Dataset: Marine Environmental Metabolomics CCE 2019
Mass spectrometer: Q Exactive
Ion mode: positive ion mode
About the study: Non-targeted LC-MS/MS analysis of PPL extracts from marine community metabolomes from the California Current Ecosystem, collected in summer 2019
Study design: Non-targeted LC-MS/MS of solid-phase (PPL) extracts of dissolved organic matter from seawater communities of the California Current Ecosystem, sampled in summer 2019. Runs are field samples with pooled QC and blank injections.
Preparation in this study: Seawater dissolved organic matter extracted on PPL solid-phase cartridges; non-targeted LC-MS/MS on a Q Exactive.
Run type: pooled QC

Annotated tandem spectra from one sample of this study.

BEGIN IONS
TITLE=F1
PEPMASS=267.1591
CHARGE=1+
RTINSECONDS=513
81.0705 10 C6H9+ (loss of C9H14O4)
95.0860 11 C7H11+ (loss of C8H12O4)
103.0396 10 C4H7O3+ (loss of C11H16O)
107.0861 11 C8H11+ (loss of C7H12O4)
109.1017 14 C8H13+ (loss of C7H10O4)
119.0859 10 C9H11+ (loss of C6H12O4)
121.1016 9 C9H13+ (loss of C6H10O4)
133.1013 9 C10H13+ (loss of C5H10O4)
147.0805 8 C10H11O+ (loss of C5H12O3)
147.1168 11 C11H15+ (loss of C4H8O4)
161.1328 9 C12H17+ (loss of C3H6O4)
165.0915 8 C10H13O2+ (loss of C5H10O2)
165.1275 33 C11H17O+ (loss of C4H6O3)
183.1015 19 C10H15O3+ (loss of C5H8O)
189.1276 31 C13H17O+ (loss of C2H6O3)
193.0864 14 C11H13O3+ (loss of C4H10O)
207.1381 100 C13H19O2+ (loss of C2H4O2)
221.1541 11 C14H21O2+ (loss of CH2O2)
231.1386 9 C15H19O2+ (loss of 2 H2O)
235.1321 17
249.1485 30
267.1570 29 C15H23O4+ (precursor)
END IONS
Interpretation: Composition C15H23O4+; not identified further.

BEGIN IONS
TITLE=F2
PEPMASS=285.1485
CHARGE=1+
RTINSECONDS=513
81.0705 3
97.0289 100 C5H5O2+ (loss of C13H16O)
135.0805 2
148.0757 4
169.1008 2
173.0961 2
183.0810 3
183.1169 6 C14H15+ (loss of C4H6O3)
197.1323 4 C15H17+ (loss of C3H4O3)
201.0913 5 C13H13O2+ (loss of C5H8O)
210.1046 2
211.0765 3
225.0944 3
225.1275 33 C16H17O+ (loss of C2H4O2)
227.1068 2
229.0860 21 C14H13O3+ (loss of C4H8)
239.1431 7 C17H19O+ (loss of CH2O2)
242.1301 2
243.1380 15 C16H19O2+ (loss of C2H2O)
252.1139 3
267.1381 12 C18H19O2+ (loss of H2O)
285.1485 54 C18H21O3+ (precursor)
END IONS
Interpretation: Composition C18H21O3+; not identified further.

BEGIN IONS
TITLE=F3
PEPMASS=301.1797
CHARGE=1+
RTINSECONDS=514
81.0704 24 C6H9+
93.0704 17 C7H9+
95.0860 29 C7H11+
119.0859 18 C9H11+ (loss of C10H14O3)
145.1014 20 C11H13+ (loss of C8H12O3)
147.0809 17 C10H11O+ (loss of C9H14O2)
157.1013 16 C12H13+ (loss of C7H12O3)
169.1013 16 C13H13+ (loss of C6H12O3)
171.1166 16 C13H15+ (loss of C6H10O3)
185.0964 16 C13H13O+ (loss of C6H12O2)
187.1120 16 C13H15O+ (loss of C6H10O2)
195.1170 18 C15H15+ (loss of C4H10O3)
199.1121 16 C14H15O+ (loss of C5H10O2)
209.1334 18 C16H17+ (loss of C3H8O3)
213.1282 20 C15H17O+ (loss of C4H8O2)
241.1213 28
241.1588 15 C17H21O+ (loss of C2H4O2)
255.1384 28 C17H19O2+ (loss of C2H6O)
255.1742 19
283.1339 27
283.1688 29
301.1805 100 C19H25O3+ (precursor)
END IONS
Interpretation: Composition C19H25O3+; not identified further.
